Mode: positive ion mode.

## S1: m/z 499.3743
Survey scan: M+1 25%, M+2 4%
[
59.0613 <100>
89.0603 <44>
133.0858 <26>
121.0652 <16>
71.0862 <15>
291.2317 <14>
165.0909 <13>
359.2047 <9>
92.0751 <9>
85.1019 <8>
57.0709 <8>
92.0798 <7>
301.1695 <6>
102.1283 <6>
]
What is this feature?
The ion is C27H51N2O6+. Another ion of the same compound would help confirm this. Confidence 0.98. Observed at 342 s. Energy setting: 30.
Peak assignments: m/z 57.0709 C4H9+ | m/z 59.0613 C2H7N2+ | m/z 71.0862 C5H11+ | m/z 85.1019 C6H13+ | m/z 102.1283 C6H16N+ | m/z 121.0652 C8H9O+ | m/z 165.0909 C10H13O2+

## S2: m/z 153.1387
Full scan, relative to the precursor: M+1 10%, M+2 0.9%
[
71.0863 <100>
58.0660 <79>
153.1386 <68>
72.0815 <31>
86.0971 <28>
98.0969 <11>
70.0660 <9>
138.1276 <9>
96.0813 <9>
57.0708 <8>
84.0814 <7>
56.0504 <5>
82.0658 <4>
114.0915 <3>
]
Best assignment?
The ion is C9H17N2+. Confidence 0.99. Observed at 331 s. Energy setting: 30.
Peak assignments: m/z 56.0504 C3H6N+ (loss of C6H11N) | m/z 57.0708 C4H9+ (loss of C5H8N2) | m/z 58.0660 C3H8N+ (loss of C6H9N) | m/z 70.0660 C4H8N+ (loss of C5H9N) | m/z 71.0863 C5H11+ (loss of C4H6N2) | m/z 72.0815 C4H10N+ (loss of C5H7N) | m/z 84.0814 C5H10N+ (loss of C4H7N) | m/z 86.0971 C5H12N+ (loss of C4H5N) | m/z 96.0813 C6H10N+ (loss of C3H7N) | m/z 98.0969 C6H12N+ (loss of C3H5N) | m/z 153.1386 C9H17N2+ precursor

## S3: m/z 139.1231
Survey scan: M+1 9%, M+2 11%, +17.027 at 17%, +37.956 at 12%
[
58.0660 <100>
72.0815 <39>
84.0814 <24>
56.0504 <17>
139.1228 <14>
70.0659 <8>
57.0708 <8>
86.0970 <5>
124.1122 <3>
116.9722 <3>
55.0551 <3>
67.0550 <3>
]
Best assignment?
The ion is C8H15N2+. Confidence 1.00. Observed at 322 s. Energy setting: 30.
Peak assignments: m/z 56.0504 C3H6N+ (loss of C5H9N) | m/z 57.0708 C4H9+ (loss of C4H6N2) | m/z 58.0660 C3H8N+ (loss of C5H7N) | m/z 70.0659 C4H8N+ (loss of C4H7N) | m/z 72.0815 C4H10N+ (loss of C4H5N) | m/z 84.0814 C5H10N+ (loss of C3H5N) | m/z 86.0970 C5H12N+ (loss of C3H3N) | m/z 139.1228 C8H15N2+ precursor

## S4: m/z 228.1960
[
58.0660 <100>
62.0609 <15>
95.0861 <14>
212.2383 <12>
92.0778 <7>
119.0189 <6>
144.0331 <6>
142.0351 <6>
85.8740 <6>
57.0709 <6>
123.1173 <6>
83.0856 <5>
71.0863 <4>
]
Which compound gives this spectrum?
The ion is C13H26NO2+. Confidence 0.99. Observed at 312 s. Energy setting: 30.
Peak assignments: m/z 57.0709 C4H9+ | m/z 58.0660 C3H8N+ | m/z 62.0609 C2H8NO+ | m/z 71.0863 C5H11+ | m/z 83.0856 C6H11+ | m/z 95.0861 C7H11+ | m/z 123.1173 C9H15+

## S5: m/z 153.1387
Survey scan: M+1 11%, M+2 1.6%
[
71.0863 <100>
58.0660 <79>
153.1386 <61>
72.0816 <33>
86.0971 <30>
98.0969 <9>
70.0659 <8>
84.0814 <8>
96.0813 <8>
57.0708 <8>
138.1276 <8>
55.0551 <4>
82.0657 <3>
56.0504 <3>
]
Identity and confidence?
The ion is C9H17N2+. Confidence 0.99. Observed at 311 s. Energy setting: 30.
Peak assignments: m/z 57.0708 C4H9+ (loss of C5H8N2) | m/z 58.0660 C3H8N+ (loss of C6H9N) | m/z 70.0659 C4H8N+ (loss of C5H9N) | m/z 71.0863 C5H11+ (loss of C4H6N2) | m/z 72.0816 C4H10N+ (loss of C5H7N) | m/z 84.0814 C5H10N+ (loss of C4H7N) | m/z 86.0971 C5H12N+ (loss of C4H5N) | m/z 96.0813 C6H10N+ (loss of C3H7N) | m/z 98.0969 C6H12N+ (loss of C3H5N) | m/z 153.1386 C9H17N2+ precursor

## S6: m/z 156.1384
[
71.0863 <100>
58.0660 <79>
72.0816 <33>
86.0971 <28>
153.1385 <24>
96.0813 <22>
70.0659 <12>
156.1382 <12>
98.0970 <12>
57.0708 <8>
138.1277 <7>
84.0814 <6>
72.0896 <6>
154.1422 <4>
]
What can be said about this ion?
Likely formula C9H17NO ([M+H]+, ion C9H18NO+). Confidence 0.91. Observed at 318 s. Energy setting: 30.
Peak assignments: m/z 57.0708 C4H9+ (loss of C5H9NO) | m/z 58.0660 C3H8N+ (loss of C6H10O) | m/z 70.0659 C4H8N+ (loss of C5H10O) | m/z 71.0863 C5H11+ (loss of C4H7NO) | m/z 72.0816 C4H10N+ (loss of C5H8O) | m/z 84.0814 C5H10N+ (loss of C4H8O) | m/z 86.0971 C5H12N+ (loss of C4H6O) | m/z 96.0813 C6H10N+ (loss of C3H8O) | m/z 98.0970 C6H12N+ (loss of C3H6O) | m/z 138.1277 C9H16N+ (loss of H2O) | m/z 156.1382 C9H18NO+ precursor

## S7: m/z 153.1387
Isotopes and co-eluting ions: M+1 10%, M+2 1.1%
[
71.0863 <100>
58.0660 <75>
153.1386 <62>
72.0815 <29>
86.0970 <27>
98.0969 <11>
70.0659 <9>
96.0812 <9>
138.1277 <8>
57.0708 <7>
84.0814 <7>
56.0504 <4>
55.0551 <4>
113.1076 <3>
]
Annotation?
The ion is C9H17N2+. Confidence 0.99. Observed at 344 s. Energy setting: 30.
Peak assignments: m/z 57.0708 C4H9+ (loss of C5H8N2) | m/z 58.0660 C3H8N+ (loss of C6H9N) | m/z 70.0659 C4H8N+ (loss of C5H9N) | m/z 71.0863 C5H11+ (loss of C4H6N2) | m/z 72.0815 C4H10N+ (loss of C5H7N) | m/z 84.0814 C5H10N+ (loss of C4H7N) | m/z 86.0970 C5H12N+ (loss of C4H5N) | m/z 96.0812 C6H10N+ (loss of C3H7N) | m/z 98.0969 C6H12N+ (loss of C3H5N) | m/z 153.1386 C9H17N2+ precursor

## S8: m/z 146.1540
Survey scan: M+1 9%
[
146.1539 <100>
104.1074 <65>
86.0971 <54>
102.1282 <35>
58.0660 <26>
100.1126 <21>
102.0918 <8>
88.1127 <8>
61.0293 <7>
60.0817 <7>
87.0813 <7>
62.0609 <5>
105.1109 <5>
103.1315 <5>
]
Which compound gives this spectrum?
The ion is C8H20NO+. Confidence 0.93. Observed at 342 s. Energy setting: 30.
Peak assignments: m/z 58.0660 C3H8N+ (loss of C5H12O) | m/z 60.0817 C3H10N+ (loss of C5H10O) | m/z 62.0609 C2H8NO+ (loss of C6H12) | m/z 86.0971 C5H12N+ (loss of C3H8O) | m/z 87.0813 C5H11O+ (loss of C3H9N) | m/z 88.1127 C5H14N+ (loss of C3H6O) | m/z 100.1126 C6H14N+ (loss of C2H6O) | m/z 102.0918 C5H12NO+ (loss of C3H8) | m/z 102.1282 C6H16N+ (loss of C2H4O) | m/z 104.1074 C5H14NO+ (loss of C3H6) | m/z 146.1539 C8H20NO+ precursor

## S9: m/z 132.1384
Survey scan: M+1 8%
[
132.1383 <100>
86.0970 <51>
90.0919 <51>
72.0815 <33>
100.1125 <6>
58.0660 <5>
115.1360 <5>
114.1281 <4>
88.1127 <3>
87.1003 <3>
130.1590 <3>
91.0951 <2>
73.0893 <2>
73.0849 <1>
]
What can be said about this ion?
The ion is C7H18NO+. Confidence 1.00. Observed at 332 s. Energy setting: 30.
Peak assignments: m/z 58.0660 C3H8N+ (loss of C4H10O) | m/z 72.0815 C4H10N+ (loss of C3H8O) | m/z 86.0970 C5H12N+ (loss of C2H6O) | m/z 88.1127 C5H14N+ (loss of C2H4O) | m/z 90.0919 C4H12NO+ (loss of C3H6) | m/z 100.1125 C6H14N+ (loss of CH4O) | m/z 114.1281 C7H16N+ (loss of H2O) | m/z 132.1383 C7H18NO+ precursor

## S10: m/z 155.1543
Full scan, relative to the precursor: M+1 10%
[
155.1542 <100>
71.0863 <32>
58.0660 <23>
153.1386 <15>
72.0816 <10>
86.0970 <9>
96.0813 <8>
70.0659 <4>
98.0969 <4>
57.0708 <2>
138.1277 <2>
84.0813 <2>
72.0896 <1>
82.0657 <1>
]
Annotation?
The ion is C9H19N2+. Confidence 0.98. Observed at 327 s. Energy setting: 30.
Peak assignments: m/z 57.0708 C4H9+ (loss of C5H10N2) | m/z 58.0660 C3H8N+ (loss of C6H11N) | m/z 70.0659 C4H8N+ (loss of C5H11N) | m/z 71.0863 C5H11+ (loss of C4H8N2) | m/z 72.0816 C4H10N+ (loss of C5H9N) | m/z 82.0657 C5H8N+ (loss of C4H11N) | m/z 84.0813 C5H10N+ (loss of C4H9N) | m/z 86.0970 C5H12N+ (loss of C4H7N) | m/z 96.0813 C6H10N+ (loss of C3H9N) | m/z 98.0969 C6H12N+ (loss of C3H7N) | m/z 138.1277 C9H16N+ (loss of NH3) | m/z 155.1542 C9H19N2+ precursor

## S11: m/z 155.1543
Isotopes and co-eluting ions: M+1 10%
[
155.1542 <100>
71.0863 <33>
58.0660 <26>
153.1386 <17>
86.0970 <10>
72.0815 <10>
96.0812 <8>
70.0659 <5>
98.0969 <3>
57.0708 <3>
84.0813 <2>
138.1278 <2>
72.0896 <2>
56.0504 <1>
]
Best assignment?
The ion is C9H19N2+. Confidence 0.98. Observed at 349 s. Energy setting: 30.
Peak assignments: m/z 57.0708 C4H9+ (loss of C5H10N2) | m/z 58.0660 C3H8N+ (loss of C6H11N) | m/z 70.0659 C4H8N+ (loss of C5H11N) | m/z 71.0863 C5H11+ (loss of C4H8N2) | m/z 72.0815 C4H10N+ (loss of C5H9N) | m/z 84.0813 C5H10N+ (loss of C4H9N) | m/z 86.0970 C5H12N+ (loss of C4H7N) | m/z 96.0812 C6H10N+ (loss of C3H9N) | m/z 98.0969 C6H12N+ (loss of C3H7N) | m/z 138.1278 C9H16N+ (loss of NH3) | m/z 155.1542 C9H19N2+ precursor

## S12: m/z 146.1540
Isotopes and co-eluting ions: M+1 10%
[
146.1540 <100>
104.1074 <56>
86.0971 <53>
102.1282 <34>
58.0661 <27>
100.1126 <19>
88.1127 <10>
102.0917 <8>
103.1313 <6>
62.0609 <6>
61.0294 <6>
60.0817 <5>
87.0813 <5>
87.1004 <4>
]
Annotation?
The ion is C8H20NO+. Likely class: Organonitrogen compounds. Confidence 0.93. Observed at 329 s. Energy setting: 30.
Peak assignments: m/z 58.0661 C3H8N+ (loss of C5H12O) | m/z 60.0817 C3H10N+ (loss of C5H10O) | m/z 62.0609 C2H8NO+ (loss of C6H12) | m/z 86.0971 C5H12N+ (loss of C3H8O) | m/z 87.0813 C5H11O+ (loss of C3H9N) | m/z 88.1127 C5H14N+ (loss of C3H6O) | m/z 100.1126 C6H14N+ (loss of C2H6O) | m/z 102.0917 C5H12NO+ (loss of C3H8) | m/z 102.1282 C6H16N+ (loss of C2H4O) | m/z 104.1074 C5H14NO+ (loss of C3H6) | m/z 146.1540 C8H20NO+ precursor

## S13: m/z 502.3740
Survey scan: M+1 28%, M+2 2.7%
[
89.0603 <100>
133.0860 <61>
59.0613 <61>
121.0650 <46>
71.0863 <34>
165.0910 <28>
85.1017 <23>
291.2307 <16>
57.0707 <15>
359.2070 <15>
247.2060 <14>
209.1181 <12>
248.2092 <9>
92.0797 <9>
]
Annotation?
Likely formula C27H48O7 ([M+NH4]+, ion C27H52NO7+). Confidence 0.97. Observed at 345 s. Energy setting: 30.
Peak assignments: m/z 57.0707 C4H9+ | m/z 71.0863 C5H11+ | m/z 85.1017 C6H13+ | m/z 121.0650 C8H9O+ | m/z 165.0910 C10H13O2+ | m/z 209.1181 C12H17O3+ | m/z 247.2060 C17H27O+ | m/z 359.2070 C18H31O7+
Chance of each structure for C27H48O7 [M+NH4]+: CCCCCCCCCc1ccc(OCCOCCOCCOCCOCCOCCO)cc1 0.50 | CCCCCCC(C)(C)c1ccc(OCCOCCOCCOCCOCCOCCO)cc1 0.07 | other 0.43

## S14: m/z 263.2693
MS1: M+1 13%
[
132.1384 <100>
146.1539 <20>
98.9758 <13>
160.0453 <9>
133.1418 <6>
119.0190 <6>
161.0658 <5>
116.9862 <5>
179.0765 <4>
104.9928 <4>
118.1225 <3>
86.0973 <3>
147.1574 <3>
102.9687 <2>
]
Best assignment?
The ion is C14H35N2O2+. Another ion of the same compound would help confirm this. Confidence 0.91. Observed at 314 s. Energy setting: 30.
Peak assignments: m/z 132.1384 C7H18NO+ | m/z 146.1539 C8H20NO+

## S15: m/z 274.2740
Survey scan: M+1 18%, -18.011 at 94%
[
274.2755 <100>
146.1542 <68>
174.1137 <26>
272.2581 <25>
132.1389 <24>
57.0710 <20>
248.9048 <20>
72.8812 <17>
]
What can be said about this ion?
The ion is C16H36NO2+. Confidence 0.92. Observed at 349 s. Energy setting: 30.
Peak assignments: m/z 57.0710 C4H9+ | m/z 132.1389 C7H18NO+ | m/z 146.1542 C8H20NO+ | m/z 274.2755 C16H36NO2+ precursor

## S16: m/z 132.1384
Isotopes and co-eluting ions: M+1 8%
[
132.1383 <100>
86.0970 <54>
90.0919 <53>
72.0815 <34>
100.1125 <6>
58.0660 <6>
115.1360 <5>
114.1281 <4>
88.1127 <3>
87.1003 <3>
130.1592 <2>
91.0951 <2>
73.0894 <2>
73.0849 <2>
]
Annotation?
The ion is C7H18NO+. Likely class: Organonitrogen compounds. Confidence 1.00. Observed at 343 s. Energy setting: 30.
Peak assignments: m/z 58.0660 C3H8N+ (loss of C4H10O) | m/z 72.0815 C4H10N+ (loss of C3H8O) | m/z 86.0970 C5H12N+ (loss of C2H6O) | m/z 88.1127 C5H14N+ (loss of C2H4O) | m/z 90.0919 C4H12NO+ (loss of C3H6) | m/z 100.1125 C6H14N+ (loss of CH4O) | m/z 114.1281 C7H16N+ (loss of H2O) | m/z 132.1383 C7H18NO+ precursor

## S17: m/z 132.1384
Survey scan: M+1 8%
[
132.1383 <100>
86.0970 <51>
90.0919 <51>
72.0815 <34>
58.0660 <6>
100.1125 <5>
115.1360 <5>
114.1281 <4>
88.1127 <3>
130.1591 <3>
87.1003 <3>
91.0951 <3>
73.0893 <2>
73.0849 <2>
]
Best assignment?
The ion is C7H18NO+. Likely class: Organonitrogen compounds. Confidence 1.00. Observed at 321 s. Energy setting: 30.
Peak assignments: m/z 58.0660 C3H8N+ (loss of C4H10O) | m/z 72.0815 C4H10N+ (loss of C3H8O) | m/z 86.0970 C5H12N+ (loss of C2H6O) | m/z 88.1127 C5H14N+ (loss of C2H4O) | m/z 90.0919 C4H12NO+ (loss of C3H6) | m/z 100.1125 C6H14N+ (loss of CH4O) | m/z 114.1281 C7H16N+ (loss of H2O) | m/z 132.1383 C7H18NO+ precursor

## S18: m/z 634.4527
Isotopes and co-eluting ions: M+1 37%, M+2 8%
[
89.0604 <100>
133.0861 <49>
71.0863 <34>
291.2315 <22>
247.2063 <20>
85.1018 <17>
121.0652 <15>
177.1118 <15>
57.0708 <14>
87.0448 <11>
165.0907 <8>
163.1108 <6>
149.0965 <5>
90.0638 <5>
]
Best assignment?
Tentative: Nonoxynol-9 (C33H60O10, [M+NH4]+), CCCCCCCCCc1ccc(OCCOCCOCCOCCOCCOCCOCCOCCOCCO)cc1, or a close isomer. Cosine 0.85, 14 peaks. Observed at 310 s. Energy setting: 30.
Peak assignments: m/z 57.0708 C4H9+ | m/z 71.0863 C5H11+ | m/z 85.1018 C6H13+ | m/z 87.0448 C4H7O2+ | m/z 89.0604 C4H9O2+ | m/z 121.0652 C8H9O+ | m/z 133.0861 C6H13O3+ | m/z 149.0965 C10H13O+ | m/z 165.0907 C10H13O2+ | m/z 247.2063 C17H27O+

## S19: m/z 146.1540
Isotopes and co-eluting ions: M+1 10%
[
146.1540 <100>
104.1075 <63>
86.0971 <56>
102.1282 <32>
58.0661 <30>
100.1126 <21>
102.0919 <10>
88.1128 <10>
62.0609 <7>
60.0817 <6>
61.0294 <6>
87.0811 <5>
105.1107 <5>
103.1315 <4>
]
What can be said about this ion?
The ion is C8H20NO+. Likely class: Organonitrogen compounds. Confidence 0.93. Observed at 354 s. Energy setting: 30.
Peak assignments: m/z 58.0661 C3H8N+ (loss of C5H12O) | m/z 60.0817 C3H10N+ (loss of C5H10O) | m/z 62.0609 C2H8NO+ (loss of C6H12) | m/z 86.0971 C5H12N+ (loss of C3H8O) | m/z 87.0811 C5H11O+ (loss of C3H9N) | m/z 88.1128 C5H14N+ (loss of C3H6O) | m/z 100.1126 C6H14N+ (loss of C2H6O) | m/z 102.0919 C5H12NO+ (loss of C3H8) | m/z 102.1282 C6H16N+ (loss of C2H4O) | m/z 104.1075 C5H14NO+ (loss of C3H6) | m/z 146.1540 C8H20NO+ precursor

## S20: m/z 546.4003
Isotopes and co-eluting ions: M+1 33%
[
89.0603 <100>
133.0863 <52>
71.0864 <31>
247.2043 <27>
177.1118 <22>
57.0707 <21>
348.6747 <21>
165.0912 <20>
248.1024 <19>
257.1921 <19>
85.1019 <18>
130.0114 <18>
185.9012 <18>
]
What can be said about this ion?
Likely formula C29H52O8 ([M+NH4]+, ion C29H56NO8+). Confidence 0.92. Observed at 313 s. Energy setting: 30.
Peak assignments: m/z 57.0707 C4H9+ | m/z 71.0864 C5H11+ | m/z 85.1019 C6H13+ | m/z 165.0912 C10H13O2+ | m/z 257.1921 C18H25O+
Chance of each structure for C29H52O8 [M+NH4]+: CCCCCCCCCc1ccc(OCCOCCOCCOCCOCCOCCOCCO)cc1 0.49 | CCCCCCC(C)(C)c1ccc(OCCOCCOCCOCCOCCOCCOCCO)cc1 0.06 | CCC(C)CCC(CC)c1ccc(OCCOCCOCCOCCOCCOCCOCCO)cc1 0.05 | CC(C)CCCCCCc1ccc(OCCOCCOCCOCCOCCOCCOCCO)cc1 0.03 | other 0.37

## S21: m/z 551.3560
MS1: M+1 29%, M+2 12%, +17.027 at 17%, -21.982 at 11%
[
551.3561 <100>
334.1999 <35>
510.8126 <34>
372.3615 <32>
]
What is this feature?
Likely formula C29H52O8 ([M+Na]+, ion C29H52NaO8+). Likely class: Phenol ethers. Another ion of the same compound would help confirm this. Confidence 0.92. Observed at 336 s. Energy setting: 30.

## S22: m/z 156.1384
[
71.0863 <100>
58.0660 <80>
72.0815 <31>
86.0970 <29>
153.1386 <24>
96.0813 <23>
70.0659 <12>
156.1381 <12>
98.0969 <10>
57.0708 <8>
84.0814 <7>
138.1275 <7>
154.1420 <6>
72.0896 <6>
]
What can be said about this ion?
Likely formula C9H17NO ([M+H]+, ion C9H18NO+). Confidence 0.92. Observed at 346 s. Energy setting: 30.
Peak assignments: m/z 57.0708 C4H9+ (loss of C5H9NO) | m/z 58.0660 C3H8N+ (loss of C6H10O) | m/z 70.0659 C4H8N+ (loss of C5H10O) | m/z 71.0863 C5H11+ (loss of C4H7NO) | m/z 72.0815 C4H10N+ (loss of C5H8O) | m/z 84.0814 C5H10N+ (loss of C4H8O) | m/z 86.0970 C5H12N+ (loss of C4H6O) | m/z 96.0813 C6H10N+ (loss of C3H8O) | m/z 98.0969 C6H12N+ (loss of C3H6O) | m/z 138.1275 C9H16N+ (loss of H2O) | m/z 156.1381 C9H18NO+ precursor

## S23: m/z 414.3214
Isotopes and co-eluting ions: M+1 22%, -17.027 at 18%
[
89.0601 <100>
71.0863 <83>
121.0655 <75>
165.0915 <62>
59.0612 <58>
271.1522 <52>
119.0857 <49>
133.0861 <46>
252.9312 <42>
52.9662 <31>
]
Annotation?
Likely formula C23H40O5 ([M+NH4]+, ion C23H44NO5+). Confidence 0.94. Observed at 334 s. Energy setting: 30.
Peak assignments: m/z 71.0863 C5H11+ | m/z 119.0857 C9H11+ | m/z 121.0655 C8H9O+ | m/z 165.0915 C10H13O2+
Chance of each structure for C23H40O5 [M+NH4]+: CCCCCCC(C)(C)c1ccc(OCCOCCOCCOCCO)cc1 0.30 | nonoxynol 4, CCCCCCCCCc1ccc(OCCOCCOCCOCCO)cc1 0.19 | other 0.51

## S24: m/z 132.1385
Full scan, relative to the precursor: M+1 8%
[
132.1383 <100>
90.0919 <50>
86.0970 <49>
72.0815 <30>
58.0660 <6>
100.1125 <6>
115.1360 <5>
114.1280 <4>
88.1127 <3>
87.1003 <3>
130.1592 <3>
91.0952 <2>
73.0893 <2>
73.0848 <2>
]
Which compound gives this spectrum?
The ion is C7H18NO+. Confidence 1.00. Observed at 354 s. Energy setting: 30.
Peak assignments: m/z 58.0660 C3H8N+ (loss of C4H10O) | m/z 72.0815 C4H10N+ (loss of C3H8O) | m/z 86.0970 C5H12N+ (loss of C2H6O) | m/z 88.1127 C5H14N+ (loss of C2H4O) | m/z 90.0919 C4H12NO+ (loss of C3H6) | m/z 100.1125 C6H14N+ (loss of CH4O) | m/z 114.1280 C7H16N+ (loss of H2O) | m/z 132.1383 C7H18NO+ precursor

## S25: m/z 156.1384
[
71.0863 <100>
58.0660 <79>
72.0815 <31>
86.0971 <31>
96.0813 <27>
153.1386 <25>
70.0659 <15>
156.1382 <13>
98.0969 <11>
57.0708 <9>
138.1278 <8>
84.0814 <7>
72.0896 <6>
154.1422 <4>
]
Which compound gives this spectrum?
Likely formula C9H17NO ([M+H]+, ion C9H18NO+). Confidence 0.92. Observed at 333 s. Energy setting: 30.
Peak assignments: m/z 57.0708 C4H9+ (loss of C5H9NO) | m/z 58.0660 C3H8N+ (loss of C6H10O) | m/z 70.0659 C4H8N+ (loss of C5H10O) | m/z 71.0863 C5H11+ (loss of C4H7NO) | m/z 72.0815 C4H10N+ (loss of C5H8O) | m/z 84.0814 C5H10N+ (loss of C4H8O) | m/z 86.0971 C5H12N+ (loss of C4H6O) | m/z 96.0813 C6H10N+ (loss of C3H8O) | m/z 98.0969 C6H12N+ (loss of C3H6O) | m/z 138.1278 C9H16N+ (loss of H2O) | m/z 156.1382 C9H18NO+ precursor

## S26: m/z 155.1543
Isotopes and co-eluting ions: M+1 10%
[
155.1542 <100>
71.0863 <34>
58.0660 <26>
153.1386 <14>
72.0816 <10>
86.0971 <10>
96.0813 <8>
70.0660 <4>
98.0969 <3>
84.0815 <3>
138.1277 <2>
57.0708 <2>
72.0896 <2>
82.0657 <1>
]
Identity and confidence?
The ion is C9H19N2+. Confidence 0.98. Observed at 316 s. Energy setting: 30.
Peak assignments: m/z 57.0708 C4H9+ (loss of C5H10N2) | m/z 58.0660 C3H8N+ (loss of C6H11N) | m/z 70.0660 C4H8N+ (loss of C5H11N) | m/z 71.0863 C5H11+ (loss of C4H8N2) | m/z 72.0816 C4H10N+ (loss of C5H9N) | m/z 84.0815 C5H10N+ (loss of C4H9N) | m/z 86.0971 C5H12N+ (loss of C4H7N) | m/z 96.0813 C6H10N+ (loss of C3H9N) | m/z 98.0969 C6H12N+ (loss of C3H7N) | m/z 138.1277 C9H16N+ (loss of NH3) | m/z 155.1542 C9H19N2+ precursor

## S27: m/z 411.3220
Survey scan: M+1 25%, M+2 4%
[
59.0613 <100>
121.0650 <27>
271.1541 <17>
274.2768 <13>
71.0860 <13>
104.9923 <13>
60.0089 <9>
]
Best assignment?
The ion is C23H43N2O4+. Another ion of the same compound would help confirm this. Confidence 0.96. Observed at 357 s. Energy setting: 30.
Peak assignments: m/z 59.0613 C2H7N2+ | m/z 60.0089 CH2NO2+ | m/z 71.0860 C5H11+ | m/z 121.0650 C8H9O+

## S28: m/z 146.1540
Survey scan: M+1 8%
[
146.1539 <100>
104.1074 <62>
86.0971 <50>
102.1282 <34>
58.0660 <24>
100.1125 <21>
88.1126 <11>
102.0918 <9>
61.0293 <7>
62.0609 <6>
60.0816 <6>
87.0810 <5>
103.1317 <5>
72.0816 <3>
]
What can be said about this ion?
The ion is C8H20NO+. Likely class: Organonitrogen compounds. Confidence 0.93. Observed at 316 s. Energy setting: 30.
Peak assignments: m/z 58.0660 C3H8N+ (loss of C5H12O) | m/z 60.0816 C3H10N+ (loss of C5H10O) | m/z 62.0609 C2H8NO+ (loss of C6H12) | m/z 72.0816 C4H10N+ (loss of C4H10O) | m/z 86.0971 C5H12N+ (loss of C3H8O) | m/z 87.0810 C5H11O+ (loss of C3H9N) | m/z 88.1126 C5H14N+ (loss of C3H6O) | m/z 100.1125 C6H14N+ (loss of C2H6O) | m/z 102.0918 C5H12NO+ (loss of C3H8) | m/z 102.1282 C6H16N+ (loss of C2H4O) | m/z 104.1074 C5H14NO+ (loss of C3H6) | m/z 146.1539 C8H20NO+ precursor

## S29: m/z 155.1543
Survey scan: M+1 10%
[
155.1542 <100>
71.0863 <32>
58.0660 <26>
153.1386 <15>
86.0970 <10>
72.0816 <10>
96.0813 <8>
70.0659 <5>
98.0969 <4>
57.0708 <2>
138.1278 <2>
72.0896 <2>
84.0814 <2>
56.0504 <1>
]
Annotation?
The ion is C9H19N2+. Confidence 0.98. Observed at 338 s. Energy setting: 30.
Peak assignments: m/z 57.0708 C4H9+ (loss of C5H10N2) | m/z 58.0660 C3H8N+ (loss of C6H11N) | m/z 70.0659 C4H8N+ (loss of C5H11N) | m/z 71.0863 C5H11+ (loss of C4H8N2) | m/z 72.0816 C4H10N+ (loss of C5H9N) | m/z 84.0814 C5H10N+ (loss of C4H9N) | m/z 86.0970 C5H12N+ (loss of C4H7N) | m/z 96.0813 C6H10N+ (loss of C3H9N) | m/z 98.0969 C6H12N+ (loss of C3H7N) | m/z 138.1278 C9H16N+ (loss of NH3) | m/z 155.1542 C9H19N2+ precursor

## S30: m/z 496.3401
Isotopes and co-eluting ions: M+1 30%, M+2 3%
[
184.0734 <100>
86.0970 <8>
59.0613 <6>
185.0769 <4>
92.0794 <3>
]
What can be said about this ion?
The ion is C24H51NO7P+. Likely class: Glycerophospholipids. Confidence 1.00. Observed at 355 s. Energy setting: 30.
Peak assignments: m/z 86.0970 C5H12N+ | m/z 184.0734 C5H15NO4P+

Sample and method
Organism or sample type: Homo sapiens
MS platform: Thermo Q Exactive Orbitrap
Study design: Untargeted lipidomics of three human cell types (THP1, K562 and mobilized peripheral blood CD34+ cells) at baseline, focusing on phospholipids relevant to endosomal antiviral immunity. The design compares cell types, each with three replicates, in both ionisation polarities.
Material: cultured cells
Genotype: IFITM3 overexpression
Strain: K562
This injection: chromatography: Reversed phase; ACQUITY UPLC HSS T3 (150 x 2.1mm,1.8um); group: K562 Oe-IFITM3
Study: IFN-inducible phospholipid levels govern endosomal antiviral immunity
